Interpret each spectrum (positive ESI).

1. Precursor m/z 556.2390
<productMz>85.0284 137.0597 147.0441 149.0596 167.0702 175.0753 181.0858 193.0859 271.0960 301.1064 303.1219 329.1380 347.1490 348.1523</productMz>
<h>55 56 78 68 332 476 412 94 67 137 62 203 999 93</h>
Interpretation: C26H38NO12+; most likely C26H34O12 as [M+NH4]+. No structure assigned. Confidence 0.99. Retention 1.8 min.
Peak formulas, by exact mass: m/z 85.0284 C4H5O2+; m/z 137.0597 C8H9O2+; m/z 147.0441 C9H7O2+; m/z 149.0596 C9H9O2+; m/z 167.0702 C9H11O3+; m/z 175.0753 C11H11O2+; m/z 181.0858 C10H13O3+; m/z 193.0859 C11H13O3+; m/z 271.0960 C16H15O4+; m/z 301.1064 C17H17O5+; m/z 303.1219 C17H19O5+; m/z 329.1380 C19H21O5+; m/z 347.1490 C19H23O6+

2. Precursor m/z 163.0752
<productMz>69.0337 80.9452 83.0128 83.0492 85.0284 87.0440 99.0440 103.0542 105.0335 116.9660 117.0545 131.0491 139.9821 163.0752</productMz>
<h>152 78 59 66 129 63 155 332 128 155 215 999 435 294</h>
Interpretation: Composition C10H11O2+; not identified further. May be an in-source fragment. Confidence 0.99. Retention 1.8 min.
Peak formulas, by exact mass: m/z 69.0337 C4H5O+ (loss of C6H6O); m/z 83.0128 C4H3O2+ (loss of C6H8); m/z 83.0492 C5H7O+ (loss of C5H4O); m/z 85.0284 C4H5O2+ (loss of C6H6); m/z 87.0440 C4H7O2+ (loss of C6H4); m/z 99.0440 C5H7O2+ (loss of C5H4); m/z 103.0542 C8H7+ (loss of C2H4O2); m/z 105.0335 C7H5O+ (loss of C3H6O); m/z 131.0491 C9H7O+ (loss of CH4O); m/z 163.0752 C10H11O2+ (precursor)

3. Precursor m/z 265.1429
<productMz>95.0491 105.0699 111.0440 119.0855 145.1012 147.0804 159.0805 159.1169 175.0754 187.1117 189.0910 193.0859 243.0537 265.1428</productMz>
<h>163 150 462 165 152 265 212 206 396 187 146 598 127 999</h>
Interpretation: Composition C15H21O4+; not identified further. Confidence 1.00. Retention 1.8 min.
Peak formulas, by exact mass: m/z 95.0491 C6H7O+ (loss of C9H14O3); m/z 105.0699 C8H9+ (loss of C7H12O4); m/z 111.0440 C6H7O2+ (loss of C9H14O2); m/z 119.0855 C9H11+ (loss of C6H10O4); m/z 145.1012 C11H13+ (loss of C4H8O4); m/z 147.0804 C10H11O+ (loss of C5H10O3); m/z 159.0805 C11H11O+ (loss of C4H10O3); m/z 159.1169 C12H15+ (loss of C3H6O4); m/z 175.0754 C11H11O2+ (loss of C4H10O2); m/z 187.1117 C13H15O+ (loss of C2H6O3); m/z 189.0910 C12H13O2+ (loss of C3H8O2); m/z 193.0859 C11H13O3+ (loss of C4H8O); m/z 265.1428 C15H21O4+ (precursor)

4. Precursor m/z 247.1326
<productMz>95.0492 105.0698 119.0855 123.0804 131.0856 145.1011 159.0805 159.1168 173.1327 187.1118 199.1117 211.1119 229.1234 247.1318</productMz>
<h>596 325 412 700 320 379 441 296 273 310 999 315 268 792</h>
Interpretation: Composition C15H19O3+; not identified further. Confidence 1.00. Retention 1.8 min.
Peak formulas, by exact mass: m/z 95.0492 C6H7O+ (loss of C9H12O2); m/z 105.0698 C8H9+ (loss of C7H10O3); m/z 119.0855 C9H11+ (loss of C6H8O3); m/z 123.0804 C8H11O+ (loss of C7H8O2); m/z 131.0856 C10H11+ (loss of C5H8O3); m/z 145.1011 C11H13+ (loss of C4H6O3); m/z 159.0805 C11H11O+ (loss of C4H8O2); m/z 159.1168 C12H15+ (loss of C3H4O3); m/z 173.1327 C13H17+ (loss of C2H2O3); m/z 187.1118 C13H15O+ (loss of C2H4O2); m/z 199.1117 C14H15O+ (loss of CH4O2); m/z 211.1119 C15H15O+ (loss of 2 H2O); m/z 229.1234 C15H17O2+ (loss of H2O); m/z 247.1318 C15H19O3+ (precursor)

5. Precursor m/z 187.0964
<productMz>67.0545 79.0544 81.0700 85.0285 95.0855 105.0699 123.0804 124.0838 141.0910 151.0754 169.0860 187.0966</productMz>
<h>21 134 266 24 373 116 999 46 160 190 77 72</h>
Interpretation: Composition C9H15O4+; not identified further. Confidence 1.00. Retention 1.9 min.
Peak formulas, by exact mass: m/z 79.0544 C6H7+ (loss of C3H8O4); m/z 81.0700 C6H9+ (loss of C3H6O4); m/z 95.0855 C7H11+ (loss of C2H4O4); m/z 105.0699 C8H9+ (loss of CH6O4); m/z 123.0804 C8H11O+ (loss of CH2O2 + H2O); m/z 141.0910 C8H13O2+ (loss of CH2O2); m/z 151.0754 C9H11O2+ (loss of 2 H2O); m/z 169.0860 C9H13O3+ (loss of H2O); m/z 187.0966 C9H15O4+ (precursor)

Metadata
Source given for the study: environmental samples
Mass spectrometer: Q Exactive
Preparation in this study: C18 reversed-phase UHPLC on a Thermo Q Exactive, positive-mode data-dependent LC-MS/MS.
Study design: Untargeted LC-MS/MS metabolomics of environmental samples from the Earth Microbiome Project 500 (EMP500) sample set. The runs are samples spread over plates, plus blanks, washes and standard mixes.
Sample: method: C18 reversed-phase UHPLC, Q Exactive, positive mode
Dataset: EMP 500 Metabolomics
